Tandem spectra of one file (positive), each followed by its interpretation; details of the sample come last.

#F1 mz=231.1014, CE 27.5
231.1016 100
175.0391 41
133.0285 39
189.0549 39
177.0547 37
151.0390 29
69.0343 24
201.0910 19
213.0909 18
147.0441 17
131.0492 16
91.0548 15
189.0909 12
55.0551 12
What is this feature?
Composition C14H15O3+; not identified further. Estimated probability 1.00.
Fragment ions: 231.1016 C14H15O3+ precursor; 213.0909 C14H13O2+; 201.0910 C13H13O2+; 189.0909 C12H13O2+; 189.0549 C11H9O3+; 177.0547 C10H9O3+; 175.0391 C10H7O3+; 151.0390 C8H7O3+; 147.0441 C9H7O2+; 133.0285 C8H5O2+; 131.0492 C9H7O+; 91.0548 C7H7+; 69.0343 C4H5O+; 55.0551 C4H7+

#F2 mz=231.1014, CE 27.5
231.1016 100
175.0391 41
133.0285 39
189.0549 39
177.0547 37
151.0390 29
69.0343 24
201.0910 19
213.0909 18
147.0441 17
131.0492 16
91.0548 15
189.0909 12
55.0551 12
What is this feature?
Composition C14H15O3+; not identified further. Estimated probability 1.00.
Fragment ions: 231.1016 C14H15O3+ precursor; 213.0909 C14H13O2+; 201.0910 C13H13O2+; 189.0909 C12H13O2+; 189.0549 C11H9O3+; 177.0547 C10H9O3+; 175.0391 C10H7O3+; 151.0390 C8H7O3+; 147.0441 C9H7O2+; 133.0285 C8H5O2+; 131.0492 C9H7O+; 91.0548 C7H7+; 69.0343 C4H5O+; 55.0551 C4H7+

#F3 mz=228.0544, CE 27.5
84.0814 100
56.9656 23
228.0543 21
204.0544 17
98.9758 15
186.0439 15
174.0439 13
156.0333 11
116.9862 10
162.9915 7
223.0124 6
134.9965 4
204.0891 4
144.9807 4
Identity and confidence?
No annotation.

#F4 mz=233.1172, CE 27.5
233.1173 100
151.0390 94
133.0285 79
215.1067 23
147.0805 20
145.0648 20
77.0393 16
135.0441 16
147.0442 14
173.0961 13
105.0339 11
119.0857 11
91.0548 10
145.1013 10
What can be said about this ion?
Composition C14H17O3+; not identified further. Estimated probability 0.99.
Fragment ions: 233.1173 C14H17O3+ precursor; 215.1067 C14H15O2+; 173.0961 C12H13O+; 151.0390 C8H7O3+; 147.0805 C10H11O+; 147.0442 C9H7O2+; 145.1013 C11H13+; 145.0648 C10H9O+; 135.0441 C8H7O2+; 133.0285 C8H5O2+; 119.0857 C9H11+; 105.0339 C7H5O+; 91.0548 C7H7+; 77.0393 C6H5+

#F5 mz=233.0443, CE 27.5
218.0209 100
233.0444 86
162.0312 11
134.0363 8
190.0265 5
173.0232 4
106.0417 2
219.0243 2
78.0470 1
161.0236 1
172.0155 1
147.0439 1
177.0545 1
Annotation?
C12H9O5+; most likely C12H8O5 as [M+H]+. No structure assigned. Class: Coumarins and derivatives. Estimated probability 0.99.
Possible structures for C12H8O5 [M+H]+ (probability): 8-Hydroxybergapten, COc1c2ccoc2c(O)c2oc(=O)ccc12: 6%; 5-Hydroxyxanthotoxin, COc1c2occc2c(O)c2ccc(=O)oc12: 6%; 6-hydroxy-5-methoxyfuro[2,3-h]chromen-2-one, COc1c(O)c2occc2c2oc(=O)ccc12 (in silico): 3%; not listed: 85%
Fragment ions: 233.0444 C12H9O5+ precursor; 218.0209 C11H6O5+•; 162.0312 C9H6O3+•

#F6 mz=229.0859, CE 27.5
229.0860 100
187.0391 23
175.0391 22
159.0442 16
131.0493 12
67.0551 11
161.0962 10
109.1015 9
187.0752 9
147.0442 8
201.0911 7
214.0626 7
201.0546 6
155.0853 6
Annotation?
Formula only (level 4): ion C14H13O3+; adduct uncertain.
Fragment ions: 229.0860 C14H13O3+ precursor; 214.0626 C13H10O3+•; 201.0911 C13H13O2+; 201.0546 C12H9O3+; 187.0752 C12H11O2+; 187.0391 C11H7O3+; 175.0391 C10H7O3+; 159.0442 C10H7O2+; 155.0853 C12H11+; 147.0442 C9H7O2+; 131.0493 C9H7O+; 67.0551 C5H7+

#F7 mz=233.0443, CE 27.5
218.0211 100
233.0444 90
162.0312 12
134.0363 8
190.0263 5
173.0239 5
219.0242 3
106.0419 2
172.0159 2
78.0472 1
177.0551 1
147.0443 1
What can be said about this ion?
C12H9O5+; most likely C12H8O5 as [M+H]+. No structure assigned. Class: Coumarins and derivatives. Estimated probability 0.99.
Possible structures for C12H8O5 [M+H]+ (probability): 8-Hydroxybergapten, COc1c2ccoc2c(O)c2oc(=O)ccc12: 6%; 5-Hydroxyxanthotoxin, COc1c2occc2c(O)c2ccc(=O)oc12: 6%; 6-hydroxy-5-methoxyfuro[2,3-h]chromen-2-one, COc1c(O)c2occc2c2oc(=O)ccc12 (in silico): 3%; not listed: 85%
Fragment ions: 233.0444 C12H9O5+ precursor; 218.0211 C11H6O5+•; 162.0312 C9H6O3+•

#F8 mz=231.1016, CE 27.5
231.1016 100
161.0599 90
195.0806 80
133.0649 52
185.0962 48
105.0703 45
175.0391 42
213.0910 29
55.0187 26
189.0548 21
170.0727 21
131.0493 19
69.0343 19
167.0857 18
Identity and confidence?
Composition C14H15O3+; not identified further. Estimated probability 1.00.
Fragment ions: 231.1016 C14H15O3+ precursor; 213.0910 C14H13O2+; 195.0806 C14H11O+; 189.0548 C11H9O3+; 185.0962 C13H13O+; 175.0391 C10H7O3+; 170.0727 C12H10O+•; 167.0857 C13H11+; 161.0599 C10H9O2+; 133.0649 C9H9O+; 131.0493 C9H7O+; 105.0703 C8H9+; 69.0343 C4H5O+; 55.0187 C3H3O+

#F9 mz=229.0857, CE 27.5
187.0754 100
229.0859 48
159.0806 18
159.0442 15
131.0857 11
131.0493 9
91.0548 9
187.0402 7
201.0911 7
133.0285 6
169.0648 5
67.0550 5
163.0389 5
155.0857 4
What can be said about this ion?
Composition C14H13O3+; not identified further. Estimated probability 0.99.
Fragment ions: 229.0859 C14H13O3+ precursor; 201.0911 C13H13O2+; 187.0754 C12H11O2+; 187.0402 C11H7O3+; 169.0648 C12H9O+; 163.0389 C9H7O3+; 159.0806 C11H11O+; 159.0442 C10H7O2+; 155.0857 C12H11+; 133.0285 C8H5O2+; 131.0857 C10H11+; 131.0493 C9H7O+; 91.0548 C7H7+; 67.0550 C5H7+

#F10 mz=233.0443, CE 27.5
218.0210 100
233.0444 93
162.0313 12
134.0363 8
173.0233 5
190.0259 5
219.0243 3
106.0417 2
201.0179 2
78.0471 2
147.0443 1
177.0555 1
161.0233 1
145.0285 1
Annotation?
C12H9O5+; most likely C12H8O5 as [M+H]+. No structure assigned. Class: Coumarins and derivatives. Estimated probability 0.99.
Possible structures for C12H8O5 [M+H]+ (probability): 8-Hydroxybergapten, COc1c2ccoc2c(O)c2oc(=O)ccc12: 6%; 5-Hydroxyxanthotoxin, COc1c2occc2c(O)c2ccc(=O)oc12: 6%; 6-hydroxy-5-methoxyfuro[2,3-h]chromen-2-one, COc1c(O)c2occc2c2oc(=O)ccc12 (in silico): 3%; not listed: 85%
Fragment ions: 233.0444 C12H9O5+ precursor; 218.0210 C11H6O5+•; 162.0313 C9H6O3+•

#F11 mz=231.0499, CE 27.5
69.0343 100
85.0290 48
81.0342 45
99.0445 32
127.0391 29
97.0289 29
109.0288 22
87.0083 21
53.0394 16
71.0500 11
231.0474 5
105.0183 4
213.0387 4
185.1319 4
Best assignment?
Composition C9H11O7+; not identified further. Estimated probability 0.99.
Possible structures (probability): O=C(O)CC(=O)OCC1OC(O)C(O)C(O)C1O as [M+H-2H2O]+: 44%; O=C1CC(=O)OC2C(O)C(O)OC(CO1)C2O as [M+H-H2O]+: 5%; not listed: 51%
Fragment ions: 213.0387 C9H9O6+; 127.0391 C6H7O3+; 109.0288 C6H5O2+; 105.0183 C3H5O4+; 99.0445 C5H7O2+; 97.0289 C5H5O2+; 87.0083 C3H3O3+; 85.0290 C4H5O2+; 81.0342 C5H5O+; 71.0500 C4H7O+; 69.0343 C4H5O+; 53.0394 C4H5+

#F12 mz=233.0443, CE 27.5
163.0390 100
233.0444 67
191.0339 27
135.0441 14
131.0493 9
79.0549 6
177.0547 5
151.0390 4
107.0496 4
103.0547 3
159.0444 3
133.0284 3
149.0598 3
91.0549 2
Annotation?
C12H9O5+; most likely C12H8O5 as [M+H]+. No structure assigned. Estimated probability 0.84.
Possible structures for C12H8O5 [M+H]+ (probability): 7-acetyl-[1,3]dioxolo[4,5-g]chromen-6-one, CC(=O)c1cc2cc3c(cc2oc1=O)OCO3: 8%; CC(=O)Oc1cc2c3c(coc3c1)CC(=O)O2: 6%; not listed: 86%
Fragment ions: 233.0444 C12H9O5+ precursor; 191.0339 C10H7O4+; 177.0547 C10H9O3+; 163.0390 C9H7O3+; 151.0390 C8H7O3+; 135.0441 C8H7O2+; 131.0493 C9H7O+

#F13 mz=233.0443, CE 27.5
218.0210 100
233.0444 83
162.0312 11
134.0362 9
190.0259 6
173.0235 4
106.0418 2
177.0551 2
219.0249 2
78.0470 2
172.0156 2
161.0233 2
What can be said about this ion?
C12H9O5+; most likely C12H8O5 as [M+H]+. No structure assigned. Class: Coumarins and derivatives. Estimated probability 0.99.
Possible structures for C12H8O5 [M+H]+ (probability): 8-Hydroxybergapten, COc1c2ccoc2c(O)c2oc(=O)ccc12: 6%; 5-Hydroxyxanthotoxin, COc1c2occc2c(O)c2ccc(=O)oc12: 6%; 6-hydroxy-5-methoxyfuro[2,3-h]chromen-2-one, COc1c(O)c2occc2c2oc(=O)ccc12 (in silico): 3%; not listed: 85%
Fragment ions: 233.0444 C12H9O5+ precursor; 218.0210 C11H6O5+•; 162.0312 C9H6O3+•

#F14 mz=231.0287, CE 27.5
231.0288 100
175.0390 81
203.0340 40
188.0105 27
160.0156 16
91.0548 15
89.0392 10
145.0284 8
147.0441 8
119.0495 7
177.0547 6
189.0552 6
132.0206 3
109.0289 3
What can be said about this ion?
Composition C12H7O5+; not identified further. Estimated probability 1.00.
Fragment ions: 231.0288 C12H7O5+ precursor; 203.0340 C11H7O4+; 175.0390 C10H7O3+; 147.0441 C9H7O2+; 145.0284 C9H5O2+

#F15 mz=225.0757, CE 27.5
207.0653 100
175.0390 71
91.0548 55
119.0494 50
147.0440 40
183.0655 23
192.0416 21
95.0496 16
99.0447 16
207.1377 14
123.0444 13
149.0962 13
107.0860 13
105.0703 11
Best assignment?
C11H12O5, [M+H]+: Sinapic acid or an isomer (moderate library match). COc1cc(C=CC(=O)O)cc(OC)c1O. Class: Phenylpropanoids and polyketides > Cinnamic acids and derivatives.
Fragment ions: 207.0653 C11H11O4+; 192.0416 C10H8O4+•; 183.0655 C9H11O4+; 175.0390 C10H7O3+; 147.0440 C9H7O2+; 123.0444 C7H7O2+; 119.0494 C8H7O+; 95.0496 C6H7O+; 91.0548 C7H7+

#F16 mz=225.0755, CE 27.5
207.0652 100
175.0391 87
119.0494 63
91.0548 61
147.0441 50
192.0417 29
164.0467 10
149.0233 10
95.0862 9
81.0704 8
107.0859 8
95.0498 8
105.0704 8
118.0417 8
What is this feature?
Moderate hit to Sinapic acid, COc1cc(C=CC(=O)O)cc(OC)c1O; C11H12O5 as [M+H]+. The formula is firmer than the structure. (Phenylpropanoids and polyketides / Cinnamic acids and derivatives).
Fragment ions: 207.0652 C11H11O4+; 192.0417 C10H8O4+•; 175.0391 C10H7O3+; 164.0467 C9H8O3+•; 149.0233 C8H5O3+; 147.0441 C9H7O2+; 119.0494 C8H7O+; 95.0498 C6H7O+; 91.0548 C7H7+

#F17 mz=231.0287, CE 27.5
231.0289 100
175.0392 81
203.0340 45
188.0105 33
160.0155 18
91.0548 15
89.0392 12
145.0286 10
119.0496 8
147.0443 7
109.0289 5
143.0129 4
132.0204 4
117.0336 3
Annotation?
Composition C12H7O5+; not identified further. Estimated probability 1.00.
Fragment ions: 231.0289 C12H7O5+ precursor; 203.0340 C11H7O4+; 175.0392 C10H7O3+; 147.0443 C9H7O2+; 145.0286 C9H5O2+; 117.0336 C8H5O+

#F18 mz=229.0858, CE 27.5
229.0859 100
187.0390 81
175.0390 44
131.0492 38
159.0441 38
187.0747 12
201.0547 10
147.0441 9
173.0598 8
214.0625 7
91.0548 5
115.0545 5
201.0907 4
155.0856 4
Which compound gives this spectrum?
C14H13O3+; most likely C14H12O3 as [M+H]+. No structure assigned. Estimated probability 0.95.
Possible structures for C14H12O3 [M+H]+ (probability): Seselin, CC1(C)C=Cc2c(ccc3ccc(=O)oc23)O1: 19%; Xanthyletin, CC1(C)C=Cc2cc3ccc(=O)oc3cc2O1: 11%; not listed: 70%
Fragment ions: 229.0859 C14H13O3+ precursor; 201.0907 C13H13O2+; 201.0547 C12H9O3+; 187.0747 C12H11O2+; 187.0390 C11H7O3+; 175.0390 C10H7O3+; 173.0598 C11H9O2+; 159.0441 C10H7O2+; 155.0856 C12H11+; 147.0441 C9H7O2+; 131.0492 C9H7O+; 115.0545 C9H7+; 91.0548 C7H7+

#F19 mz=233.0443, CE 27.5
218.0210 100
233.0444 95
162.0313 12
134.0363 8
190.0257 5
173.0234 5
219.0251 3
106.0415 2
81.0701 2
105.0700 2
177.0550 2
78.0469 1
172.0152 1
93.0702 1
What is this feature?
C12H9O5+; most likely C12H8O5 as [M+H]+. No structure assigned. Class: Coumarins and derivatives. Estimated probability 0.97.
Possible structures for C12H8O5 [M+H]+ (probability): 8-Hydroxybergapten, COc1c2ccoc2c(O)c2oc(=O)ccc12: 6%; 5-Hydroxyxanthotoxin, COc1c2occc2c(O)c2ccc(=O)oc12: 6%; 6-hydroxy-5-methoxyfuro[2,3-h]chromen-2-one, COc1c(O)c2occc2c2oc(=O)ccc12 (in silico): 3%; not listed: 85%
Fragment ions: 233.0444 C12H9O5+ precursor; 218.0210 C11H6O5+•; 162.0313 C9H6O3+•

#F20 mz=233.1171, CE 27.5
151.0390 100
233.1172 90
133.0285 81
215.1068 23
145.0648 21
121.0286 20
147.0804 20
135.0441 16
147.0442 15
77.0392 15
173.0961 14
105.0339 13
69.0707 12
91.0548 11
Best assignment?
Composition C14H17O3+; not identified further. Estimated probability 0.99.
Fragment ions: 233.1172 C14H17O3+ precursor; 215.1068 C14H15O2+; 173.0961 C12H13O+; 151.0390 C8H7O3+; 147.0804 C10H11O+; 147.0442 C9H7O2+; 145.0648 C10H9O+; 135.0441 C8H7O2+; 133.0285 C8H5O2+; 121.0286 C7H5O2+; 105.0339 C7H5O+; 91.0548 C7H7+; 77.0392 C6H5+; 69.0707 C5H9+

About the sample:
Organism listed for the study: Citrus trifoliata
Instrument: Q Exactive
Data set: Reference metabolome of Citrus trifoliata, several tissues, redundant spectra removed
